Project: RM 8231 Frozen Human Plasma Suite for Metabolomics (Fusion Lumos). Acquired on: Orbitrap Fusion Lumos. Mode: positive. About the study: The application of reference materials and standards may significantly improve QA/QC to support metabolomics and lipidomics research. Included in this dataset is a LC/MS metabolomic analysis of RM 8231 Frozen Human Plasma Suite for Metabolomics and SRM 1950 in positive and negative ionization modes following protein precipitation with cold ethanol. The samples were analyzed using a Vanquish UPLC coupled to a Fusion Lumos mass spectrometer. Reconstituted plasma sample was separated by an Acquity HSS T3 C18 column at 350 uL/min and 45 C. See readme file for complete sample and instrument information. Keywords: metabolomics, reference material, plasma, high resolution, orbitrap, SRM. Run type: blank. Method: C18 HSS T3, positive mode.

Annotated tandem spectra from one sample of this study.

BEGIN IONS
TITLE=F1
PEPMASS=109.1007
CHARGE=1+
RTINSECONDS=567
53.038 58 C4H5+ loss of C4H8
55.054 25 C4H7+ loss of C4H6
65.038 24 C5H5+ loss of C3H8
67.054 100 C5H7+ loss of C3H6
79.054 64 C6H7+ loss of C2H6
81.033 22
81.069 69 C6H9+ loss of C2H4
94.040 50
95.048 33
109.100 32 C8H13+ precursor
END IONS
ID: The ion is C8H13+.

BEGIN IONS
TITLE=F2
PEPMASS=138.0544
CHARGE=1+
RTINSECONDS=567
80.049 19 C5H6N+ loss of C2H2O2
82.064 21 C5H8N+ loss of C2O2
92.024 18 C6H4O+•
92.049 15 C6H6N+ loss of CH2O2
94.028 39 C5H4NO+ loss of C2H4O
94.064 14 C6H8N+ loss of CO2
96.044 30 C5H6NO+ loss of C2H2O
110.059 54 C6H8NO+ loss of CO
120.044 22 C7H6NO+ loss of H2O
138.054 100 C7H8NO2+ precursor
END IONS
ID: The ion is C7H8NO2+.

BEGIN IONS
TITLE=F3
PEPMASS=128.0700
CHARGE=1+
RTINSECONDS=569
55.054 13 C4H7+ loss of C2H3NO2
57.044 5
67.041 4
68.049 5 C4H6N+ loss of C2H4O2
70.065 100 C4H8N+ loss of C2H2O2
82.064 36 C5H8N+ loss of CH2O2
83.072 5
100.075 77 C5H10NO+ loss of CO
110.059 4 C6H8NO+ loss of H2O
128.070 26 C6H10NO2+ precursor
END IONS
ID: The ion is C6H10NO2+.

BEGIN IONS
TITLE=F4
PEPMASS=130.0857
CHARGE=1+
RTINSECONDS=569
55.054 21 C4H7+ loss of C2H5NO2
56.049 23 C3H6N+ loss of C3H6O2
56.964 5
70.064 5 C4H8N+ loss of C2H4O2
72.080 8 C4H10N+ loss of C2H2O2
82.065 5 C5H8N+ loss of CH4O2
84.044 63 C4H6NO+ loss of C2H6O
84.080 100 C5H10N+ loss of CH2O2
116.971 5
130.085 11 C6H12NO2+ precursor
END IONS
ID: The ion is C6H12NO2+.

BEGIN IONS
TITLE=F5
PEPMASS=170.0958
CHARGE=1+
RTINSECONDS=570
65.038 5 C5H5+ loss of C7H7N
68.049 2
70.065 2
82.065 3
92.049 42 C6H6N+ loss of C6H6
93.056 76 C6H7N+•
101.949 5
124.075 6
153.069 6 C12H9+ loss of NH3
170.095 100 C12H12N+ precursor
END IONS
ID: The ion is C12H12N+.

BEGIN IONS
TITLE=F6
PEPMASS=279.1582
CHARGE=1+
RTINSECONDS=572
57.069 16 C4H9+
71.085 8 C5H11+
81.069 8 C6H9+ loss of C10H14O4
84.959 56
95.085 10 C7H11+ loss of C9H12O4
149.022 100 C8H5O3+ loss of C8H18O
158.927 11
232.927 18
250.938 10
251.950 9
END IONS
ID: Ion C16H23O4+, likely [M+H]+ of C16H22O4; structure open.
Chance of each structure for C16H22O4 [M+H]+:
  0.10 Octyl hydrogen phthalate, CCCCCCCCOC(=O)c1ccccc1C(=O)O
  0.08 Dibutyl phthalate, CCCCOC(=O)c1ccccc1C(=O)OCCCC
  0.08 Diisobutyl phthalate, CC(C)COC(=O)c1ccccc1C(=O)OCC(C)C
  0.04 Butyl isobutyl phthalate, CCCCOC(=O)c1ccccc1C(=O)OCC(C)C
  0.70 not listed

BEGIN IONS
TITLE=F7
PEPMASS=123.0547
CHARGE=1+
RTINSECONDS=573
53.038 7 C4H5+ loss of C2H2N2O
58.932 7
59.930 4
60.938 4
67.054 8
78.033 5 C5H4N+ loss of CH3NO
80.049 80 C5H6N+ loss of HNCO
81.069 4
96.044 22 C5H6NO+ loss of HCN
123.054 100 C6H7N2O+ precursor
END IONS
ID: Level 3: C6H6N2O | [M+H]+ | Nicotinamide or isomer | c1ncccc1C(N)=O The isomer Isonicotinamide (NC(=O)c1ccncc1) fits about as well.

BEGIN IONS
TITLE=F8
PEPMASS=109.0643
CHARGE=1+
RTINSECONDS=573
53.038 63 C4H5+ loss of C3H4O
55.054 25 C4H7+ loss of C3H2O
65.038 28 C5H5+ loss of C2H4O
67.054 100 C5H7+ loss of C2H2O
79.054 75 C6H7+ loss of CH2O
81.033 21 C5H5O+ loss of C2H4
81.069 82 C6H9+ loss of CO
94.041 60 C6H6O+•
95.048 39 C6H7O+ loss of CH2
109.064 70 C7H9O+ precursor
END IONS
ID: Ion C7H9O+, likely [M+H]+ of C7H8O; structure open.

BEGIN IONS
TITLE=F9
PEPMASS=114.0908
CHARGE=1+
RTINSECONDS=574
55.017 9 C3H3O+ loss of C3H9N
55.054 10 C4H7+ loss of C2H5NO
68.049 46 C4H6N+ loss of C2H6O
69.069 18 C5H9+ loss of CH3NO
70.065 12 C4H8N+ loss of C2H4O
79.054 14 C6H7+ loss of H2O + NH3
86.059 11 C4H8NO+ loss of C2H4
86.071 12
96.080 12 C6H10N+ loss of H2O
114.090 100 C6H12NO+ precursor
END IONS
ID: The ion is C6H12NO+.

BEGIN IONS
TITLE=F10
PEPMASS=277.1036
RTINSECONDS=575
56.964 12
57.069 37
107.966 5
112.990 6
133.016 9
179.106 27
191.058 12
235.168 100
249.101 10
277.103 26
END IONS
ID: No annotation.

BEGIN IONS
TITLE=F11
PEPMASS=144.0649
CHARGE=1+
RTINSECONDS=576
55.054 17 C4H7+ loss of C2H3NO3
56.049 24 C3H6N+ loss of C3H4O3
70.064 48 C4H8N+ loss of C2H2O3
84.044 32 C4H6NO+ loss of C2H4O2
84.959 24
98.059 100 C5H8NO+ loss of CH2O2
98.096 28
126.054 18 C6H8NO2+ loss of H2O
129.995 19
144.064 56 C6H10NO3+ precursor
END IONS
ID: The ion is C6H10NO3+.

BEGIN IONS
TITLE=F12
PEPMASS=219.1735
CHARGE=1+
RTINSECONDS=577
56.964 11
84.959 11
93.069 11 C7H9+ loss of C8H14O
95.048 12 C6H7O+ loss of C9H16
119.085 10 C9H11+ loss of C6H12O
121.100 17 C9H13+ loss of C6H10O
133.100 10 C10H13+ loss of C5H10O
203.142 49 C14H19O+ loss of CH4
205.010 9
219.173 100 C15H23O+ precursor
END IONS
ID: The ion is C15H23O+.
Chance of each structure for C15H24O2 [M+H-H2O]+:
  0.28 3,5-Di-tert-butyl-4-hydroxybenzyl alcohol, CC(C)(C)c1cc(CO)cc(C(C)(C)C)c1O
  0.72 not listed

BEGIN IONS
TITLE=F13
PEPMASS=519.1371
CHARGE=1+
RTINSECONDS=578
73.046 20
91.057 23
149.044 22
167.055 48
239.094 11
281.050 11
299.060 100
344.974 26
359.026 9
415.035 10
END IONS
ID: No confident match or formula.

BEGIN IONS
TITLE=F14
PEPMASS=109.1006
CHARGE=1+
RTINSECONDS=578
53.038 67 C4H5+ loss of C4H8
55.054 26 C4H7+ loss of C4H6
65.038 22 C5H5+ loss of C3H8
67.054 100 C5H7+ loss of C3H6
79.054 70 C6H7+ loss of C2H6
81.069 78 C6H9+ loss of C2H4
94.041 62
95.015 22
95.048 33
109.100 31 C8H13+ precursor
END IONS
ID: The ion is C8H13+.

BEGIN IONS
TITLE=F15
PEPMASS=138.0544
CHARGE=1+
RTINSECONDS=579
65.038 22 C5H5+ loss of C2H3NO2
72.936 16
78.009 17
82.064 25 C5H8N+ loss of C2O2
92.024 17 C6H4O+•
94.028 51 C5H4NO+ loss of C2H4O
96.044 23 C5H6NO+ loss of C2H2O
110.059 72 C6H8NO+ loss of CO
120.043 25 C7H6NO+ loss of H2O
138.054 100 C7H8NO2+ precursor
END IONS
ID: The ion is C7H8NO2+.

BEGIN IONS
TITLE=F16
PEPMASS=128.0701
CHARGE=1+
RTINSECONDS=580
55.054 13 C4H7+ loss of C2H3NO2
57.044 5
67.041 3
68.049 4
70.065 100 C4H8N+ loss of C2H2O2
82.064 34 C5H8N+ loss of CH2O2
83.072 5
100.075 76 C5H10NO+ loss of CO
110.059 3
128.070 26 C6H10NO2+ precursor
END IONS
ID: The ion is C6H10NO2+.

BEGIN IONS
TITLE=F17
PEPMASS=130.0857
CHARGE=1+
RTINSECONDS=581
55.054 19 C4H7+ loss of C2H5NO2
56.049 24 C3H6N+ loss of C3H6O2
56.964 5
70.065 6 C4H8N+ loss of C2H4O2
72.080 6 C4H10N+ loss of C2H2O2
84.044 63 C4H6NO+ loss of C2H6O
84.080 100 C5H10N+ loss of CH2O2
103.054 6
116.971 5
130.085 13 C6H12NO2+ precursor
END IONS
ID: The ion is C6H12NO2+.

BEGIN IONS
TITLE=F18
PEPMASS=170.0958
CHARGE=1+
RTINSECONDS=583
65.038 5 C5H5+ loss of C7H7N
92.049 40 C6H6N+ loss of C6H6
93.057 75 C6H7N+•
101.949 3
105.942 3
110.059 3
119.959 2
124.075 4
153.069 5 C12H9+ loss of NH3
170.096 100 C12H12N+ precursor
END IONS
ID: The ion is C12H12N+.

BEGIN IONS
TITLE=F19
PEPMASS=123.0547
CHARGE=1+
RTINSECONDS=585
53.038 8 C4H5+ loss of C2H2N2O
58.932 7
59.930 4
67.054 7
80.049 81 C5H6N+ loss of HNCO
81.069 5
95.048 4
95.085 3
96.044 27 C5H6NO+ loss of HCN
123.054 100 C6H7N2O+ precursor
END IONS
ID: Formula C6H6N2O, ion [M+H]+. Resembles Nicotinamide (NC(=O)c1cccnc1) but not peak for peak; possibly an isomer. Ambiguous: Isonicotinamide (NC(=O)c1ccncc1) fits too.

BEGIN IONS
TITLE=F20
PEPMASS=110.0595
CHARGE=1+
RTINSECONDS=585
55.054 11 C4H7+ loss of C2HNO
59.930 8
65.038 16 C5H5+ loss of CH3NO
67.041 25
81.033 9 C5H5O+ loss of CH3N
82.040 18
82.064 26 C5H8N+ loss of CO
92.049 10 C6H6N+ loss of H2O
96.044 9 C5H6NO+ loss of CH2
110.059 100 C6H8NO+ precursor
END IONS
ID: The ion is C6H8NO+.
